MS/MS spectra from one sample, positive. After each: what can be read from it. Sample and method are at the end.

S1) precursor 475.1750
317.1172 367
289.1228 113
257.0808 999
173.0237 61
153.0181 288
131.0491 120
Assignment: No annotation. Retention time: 10.1 min.

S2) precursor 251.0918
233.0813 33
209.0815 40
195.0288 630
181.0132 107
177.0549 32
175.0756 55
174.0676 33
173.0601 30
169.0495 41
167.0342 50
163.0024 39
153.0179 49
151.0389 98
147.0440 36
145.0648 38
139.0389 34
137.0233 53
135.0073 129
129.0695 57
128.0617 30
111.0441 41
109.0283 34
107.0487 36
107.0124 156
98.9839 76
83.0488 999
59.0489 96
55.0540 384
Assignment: Ion C13H15O5+, likely [M+H]+ of C13H14O5; structure open. Retention time: 9.6 min.
Annotated peaks: 55.0540 C4H7+; 59.0489 C3H7O+; 83.0488 C5H7O+; 111.0441 C6H7O2+; 129.0695 C10H9+; 137.0233 C7H5O3+; 151.0389 C8H7O3+; 153.0179 C7H5O4+ (C6H10O lost); 167.0342 C8H7O4+ (C5H8O lost); 169.0495 C8H9O4+ (C5H6O lost); 175.0756 C11H11O2+ (C2H4O3 lost); 181.0132 C8H5O5+ (C5H10 lost); 195.0288 C9H7O5+ (C4H8 lost); 209.0815 C11H13O4+ (C2H2O lost)
Chance of each structure for C13H14O5 [M+H]+: Cyclolanceaefolic acid methyl ester, COC(=O)c1cc(O)c2c(c1)C(=O)CC(C)(C)O2, p=0.14; lanceaefolic acid methyl ester, COC(=O)c1cc(O)c(O)c(C(=O)C=C(C)C)c1, p=0.09; COC(=O)c1cc(O)cc2c1C(=O)CC(C)(C)O2, p=0.08; none of these, p=0.69

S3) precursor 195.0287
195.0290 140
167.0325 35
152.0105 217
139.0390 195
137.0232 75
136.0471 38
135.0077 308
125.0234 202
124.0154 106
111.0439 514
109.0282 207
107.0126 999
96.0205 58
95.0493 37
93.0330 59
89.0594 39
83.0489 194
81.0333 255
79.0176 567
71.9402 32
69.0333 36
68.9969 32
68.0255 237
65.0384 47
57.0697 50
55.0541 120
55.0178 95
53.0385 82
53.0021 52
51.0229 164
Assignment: Composition C9H7O5+; not identified further. May be an in-source fragment. Retention time: 8.8 min.
Annotated peaks: 51.0229 C4H3+; 53.0021 C3HO+; 55.0178 C3H3O+; 65.0384 C5H5+; 79.0176 C5H3O+; 81.0333 C5H5O+; 93.0330 C6H5O+; 109.0282 C6H5O2+ (C3H2O3 lost); 111.0439 C6H7O2+ (C3O3 lost); 124.0154 C6H4O3+•; 125.0234 C6H5O3+ (C3H2O2 lost); 137.0232 C7H5O3+ (C2H2O2 lost); 139.0390 C7H7O3+ (C2O2 lost); 152.0105 C7H4O4+•; 195.0290 C9H7O5+ precursor

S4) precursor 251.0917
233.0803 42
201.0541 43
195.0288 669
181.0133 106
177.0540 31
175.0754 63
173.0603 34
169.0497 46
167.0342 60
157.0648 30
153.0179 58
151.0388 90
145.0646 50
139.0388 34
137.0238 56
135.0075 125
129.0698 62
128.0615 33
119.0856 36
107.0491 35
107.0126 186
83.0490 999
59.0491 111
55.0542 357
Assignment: Ion C13H15O5+, likely [M+H]+ of C13H14O5; structure open. Retention time: 9.9 min.
Annotated peaks: 55.0542 C4H7+; 59.0491 C3H7O+; 83.0490 C5H7O+; 129.0698 C10H9+; 137.0238 C7H5O3+; 145.0646 C10H9O+; 151.0388 C8H7O3+; 153.0179 C7H5O4+ (C6H10O lost); 167.0342 C8H7O4+ (C5H8O lost); 169.0497 C8H9O4+ (C5H6O lost); 175.0754 C11H11O2+ (C2H4O3 lost); 181.0133 C8H5O5+ (C5H10 lost); 195.0288 C9H7O5+ (C4H8 lost); 201.0541 C12H9O3+ (CH6O2 lost); 233.0803 C13H13O4+ (H2O lost)
Chance of each structure for C13H14O5 [M+H]+: Cyclolanceaefolic acid methyl ester, COC(=O)c1cc(O)c2c(c1)C(=O)CC(C)(C)O2, p=0.14; lanceaefolic acid methyl ester, COC(=O)c1cc(O)c(O)c(C(=O)C=C(C)C)c1, p=0.09; COC(=O)c1cc(O)cc2c1C(=O)CC(C)(C)O2, p=0.08; none of these, p=0.69

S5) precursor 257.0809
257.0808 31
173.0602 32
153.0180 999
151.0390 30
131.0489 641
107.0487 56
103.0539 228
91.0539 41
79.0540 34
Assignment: Neutral formula C15H12O4 ([M+H]+); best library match Pinocembrin, SMILES O=C1CC(c2ccccc2)Oc2cc(O)cc(O)c21. Retention time: 10.3 min.
Annotated peaks: 79.0540 C6H7+ (piece *c1ccccc1); 91.0539 C7H7+ benzyl/tropylium; 103.0539 C8H7+; 107.0487 C7H7O+; 131.0489 C9H7O+; 151.0390 C8H7O3+; 153.0180 C7H5O4+; 173.0602 C11H9O2+ (C4H4O2 lost); 257.0808 C15H13O4+ precursor

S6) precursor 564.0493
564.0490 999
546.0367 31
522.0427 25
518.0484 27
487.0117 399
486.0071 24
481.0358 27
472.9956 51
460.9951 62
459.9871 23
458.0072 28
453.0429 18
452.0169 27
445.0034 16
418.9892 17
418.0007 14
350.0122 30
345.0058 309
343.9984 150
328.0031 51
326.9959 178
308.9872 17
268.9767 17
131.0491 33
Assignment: No confident match or formula. Retention time: 8.9 min.

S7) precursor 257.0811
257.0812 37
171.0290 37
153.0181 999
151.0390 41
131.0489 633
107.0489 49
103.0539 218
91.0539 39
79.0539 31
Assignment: Level 2: Pinocembrin | C15H12O4 | [M+H]+ | O=C1CC(c2ccccc2)Oc2cc(O)cc(O)c21. Retention time: 10.0 min.
Annotated peaks: 79.0539 C6H7+ (piece *c1ccccc1); 91.0539 C7H7+ benzyl/tropylium; 103.0539 C8H7+; 107.0489 C7H7O+; 131.0489 C9H7O+; 151.0390 C8H7O3+; 153.0181 C7H5O4+; 257.0812 C15H13O4+ precursor

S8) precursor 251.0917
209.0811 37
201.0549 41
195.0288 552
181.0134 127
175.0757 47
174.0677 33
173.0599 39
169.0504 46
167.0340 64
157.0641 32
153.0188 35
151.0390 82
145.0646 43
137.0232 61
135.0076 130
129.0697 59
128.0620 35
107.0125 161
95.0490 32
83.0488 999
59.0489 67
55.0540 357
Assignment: Ion C13H15O5+, likely [M+H]+ of C13H14O5; structure open. Retention time: 9.4 min.
Annotated peaks: 55.0540 C4H7+; 59.0489 C3H7O+; 83.0488 C5H7O+; 129.0697 C10H9+; 137.0232 C7H5O3+; 145.0646 C10H9O+; 151.0390 C8H7O3+; 167.0340 C8H7O4+ (C5H8O lost); 175.0757 C11H11O2+ (C2H4O3 lost); 181.0134 C8H5O5+ (C5H10 lost); 195.0288 C9H7O5+ (C4H8 lost); 201.0549 C12H9O3+ (CH6O2 lost)
Chance of each structure for C13H14O5 [M+H]+: Cyclolanceaefolic acid methyl ester, COC(=O)c1cc(O)c2c(c1)C(=O)CC(C)(C)O2, p=0.14; lanceaefolic acid methyl ester, COC(=O)c1cc(O)c(O)c(C(=O)C=C(C)C)c1, p=0.09; COC(=O)c1cc(O)cc2c1C(=O)CC(C)(C)O2, p=0.08; none of these, p=0.69

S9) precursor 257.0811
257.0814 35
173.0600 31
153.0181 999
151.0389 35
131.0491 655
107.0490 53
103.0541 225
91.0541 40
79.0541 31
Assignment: [M+H]+ of Pinocembrin (C15H12O4); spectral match. O=C1CC(c2ccccc2)Oc2cc(O)cc(O)c21. Retention time: 9.6 min.
Annotated peaks: 79.0541 C6H7+ (piece *c1ccccc1); 91.0541 C7H7+ benzyl/tropylium; 103.0541 C8H7+; 107.0490 C7H7O+; 131.0491 C9H7O+; 151.0389 C8H7O3+; 153.0181 C7H5O4+; 173.0600 C11H9O2+ (C4H4O2 lost); 257.0814 C15H13O4+ precursor

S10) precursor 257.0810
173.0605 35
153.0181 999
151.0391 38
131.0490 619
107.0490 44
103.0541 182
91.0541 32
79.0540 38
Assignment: Putatively Pinocembrin (C15H12O4, [M+H]+): O=C1CC(c2ccccc2)Oc2cc(O)cc(O)c21. Retention time: 10.2 min.
Annotated peaks: 79.0540 C6H7+ (piece *c1ccccc1); 91.0541 C7H7+ benzyl/tropylium; 103.0541 C8H7+; 107.0490 C7H7O+; 131.0490 C9H7O+; 151.0391 C8H7O3+; 153.0181 C7H5O4+

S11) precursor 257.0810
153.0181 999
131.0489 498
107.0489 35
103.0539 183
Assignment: Pinocembrin, C15H12O4, [M+H]+, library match (level 2). SMILES O=C1CC(c2ccccc2)Oc2cc(O)cc(O)c21. Retention time: 8.9 min.
Annotated peaks: 103.0539 C8H7+; 107.0489 C7H7O+; 131.0489 C9H7O+; 153.0181 C7H5O4+

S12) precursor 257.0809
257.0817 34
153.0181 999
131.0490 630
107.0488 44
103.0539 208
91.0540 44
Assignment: Level 2: Pinocembrin | C15H12O4 | [M+H]+ | O=C1CC(c2ccccc2)Oc2cc(O)cc(O)c21. Retention time: 9.7 min.
Annotated peaks: 91.0540 C7H7+ benzyl/tropylium; 103.0539 C8H7+; 107.0488 C7H7O+; 131.0490 C9H7O+; 153.0181 C7H5O4+; 257.0817 C15H13O4+ precursor

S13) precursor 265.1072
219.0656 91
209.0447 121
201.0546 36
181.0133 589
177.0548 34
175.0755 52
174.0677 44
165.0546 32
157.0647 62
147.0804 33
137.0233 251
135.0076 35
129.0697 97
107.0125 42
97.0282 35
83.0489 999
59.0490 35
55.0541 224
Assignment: Composition C14H17O5+; not identified further. Retention time: 9.8 min.
Annotated peaks: 55.0541 C4H7+; 83.0489 C5H7O+; 129.0697 C10H9+; 137.0233 C7H5O3+; 157.0647 C11H9O+; 175.0755 C11H11O2+ (C3H6O3 lost); 181.0133 C8H5O5+ (C6H12 lost); 209.0447 C10H9O5+ (C4H8 lost); 219.0656 C12H11O4+ (C2H6O lost)

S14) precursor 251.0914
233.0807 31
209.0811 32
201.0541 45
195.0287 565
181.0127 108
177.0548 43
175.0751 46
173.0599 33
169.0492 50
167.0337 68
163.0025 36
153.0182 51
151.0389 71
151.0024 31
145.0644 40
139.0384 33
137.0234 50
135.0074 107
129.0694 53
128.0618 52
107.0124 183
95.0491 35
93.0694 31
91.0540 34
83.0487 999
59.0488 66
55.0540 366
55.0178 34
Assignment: Composition C13H15O5+; not identified further. Retention time: 9.7 min.
Annotated peaks: 55.0540 C4H7+; 59.0488 C3H7O+; 83.0487 C5H7O+; 129.0694 C10H9+; 137.0234 C7H5O3+; 151.0389 C8H7O3+; 153.0182 C7H5O4+ (C6H10O lost); 167.0337 C8H7O4+ (C5H8O lost); 169.0492 C8H9O4+ (C5H6O lost); 175.0751 C11H11O2+ (C2H4O3 lost); 177.0548 C10H9O3+ (C3H6O2 lost); 181.0127 C8H5O5+ (C5H10 lost); 195.0287 C9H7O5+ (C4H8 lost); 201.0541 C12H9O3+ (CH6O2 lost)

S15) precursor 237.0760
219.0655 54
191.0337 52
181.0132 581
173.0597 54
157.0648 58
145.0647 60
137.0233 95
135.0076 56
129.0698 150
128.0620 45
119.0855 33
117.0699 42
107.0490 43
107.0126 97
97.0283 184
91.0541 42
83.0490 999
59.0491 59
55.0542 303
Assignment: Ion C12H13O5+, likely [M+H]+ of C12H12O5; structure open. Retention time: 9.7 min.
Annotated peaks: 55.0542 C4H7+; 59.0491 C3H7O+; 83.0490 C5H7O+; 91.0541 C7H7+; 97.0283 C5H5O2+; 107.0490 C7H7O+; 117.0699 C9H9+; 129.0698 C10H9+; 137.0233 C7H5O3+; 145.0647 C10H9O+ (C2H4O4 lost); 157.0648 C11H9O+ (CH4O4 lost); 173.0597 C11H9O2+ (CH2O2 + H2O lost); 181.0132 C8H5O5+ (C4H8 lost); 191.0337 C10H7O4+ (C2H6O lost); 219.0655 C12H11O4+ (H2O lost)
Chance of each structure for C12H12O5 [M+H]+: cyclolanceaefolic acid, CC1(C)CC(=O)c2cc(C(=O)O)cc(O)c2O1, p=0.06; lanceaefolic acid, CC(C)=CC(=O)c1cc(C(=O)O)cc(O)c1O, p=0.05; none of these, p=0.89

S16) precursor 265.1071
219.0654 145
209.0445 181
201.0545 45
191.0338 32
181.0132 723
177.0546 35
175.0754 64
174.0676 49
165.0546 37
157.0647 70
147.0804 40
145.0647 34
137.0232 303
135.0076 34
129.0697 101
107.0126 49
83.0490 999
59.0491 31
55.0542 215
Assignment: Composition C14H17O5+; not identified further. Retention time: 9.7 min.
Annotated peaks: 55.0542 C4H7+; 83.0490 C5H7O+; 129.0697 C10H9+; 137.0232 C7H5O3+; 147.0804 C10H11O+; 157.0647 C11H9O+; 175.0754 C11H11O2+ (C3H6O3 lost); 181.0132 C8H5O5+ (C6H12 lost); 201.0545 C12H9O3+ (C2H8O2 lost); 209.0445 C10H9O5+ (C4H8 lost); 219.0654 C12H11O4+ (C2H6O lost)

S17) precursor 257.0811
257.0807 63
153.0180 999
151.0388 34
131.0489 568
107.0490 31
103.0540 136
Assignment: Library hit: Pinocembrin; C15H12O4; [M+H]+; O=C1CC(c2ccccc2)Oc2cc(O)cc(O)c21. Retention time: 9.1 min.
Annotated peaks: 103.0540 C8H7+; 107.0490 C7H7O+; 131.0489 C9H7O+; 151.0388 C8H7O3+; 153.0180 C7H5O4+; 257.0807 C15H13O4+ precursor

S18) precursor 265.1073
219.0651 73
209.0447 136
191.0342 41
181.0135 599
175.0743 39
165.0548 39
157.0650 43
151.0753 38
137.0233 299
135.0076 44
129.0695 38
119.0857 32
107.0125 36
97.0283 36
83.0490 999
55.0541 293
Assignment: Composition C14H17O5+; not identified further. Retention time: 10.1 min.
Annotated peaks: 55.0541 C4H7+; 83.0490 C5H7O+; 137.0233 C7H5O3+; 157.0650 C11H9O+; 181.0135 C8H5O5+ (C6H12 lost); 191.0342 C10H7O4+ (C4H10O lost); 209.0447 C10H9O5+ (C4H8 lost); 219.0651 C12H11O4+ (C2H6O lost)

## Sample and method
Organism or sample type: Piper
MS platform: Orbitrap ID-X
Preparation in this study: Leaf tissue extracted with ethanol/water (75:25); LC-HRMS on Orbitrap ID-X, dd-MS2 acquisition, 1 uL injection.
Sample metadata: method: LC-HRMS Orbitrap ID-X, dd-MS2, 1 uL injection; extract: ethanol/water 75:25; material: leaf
Project: Piper Plants LC-HRMS Screening
Keywords: Piper, Plants, DDA Acquisition, Alkaloids
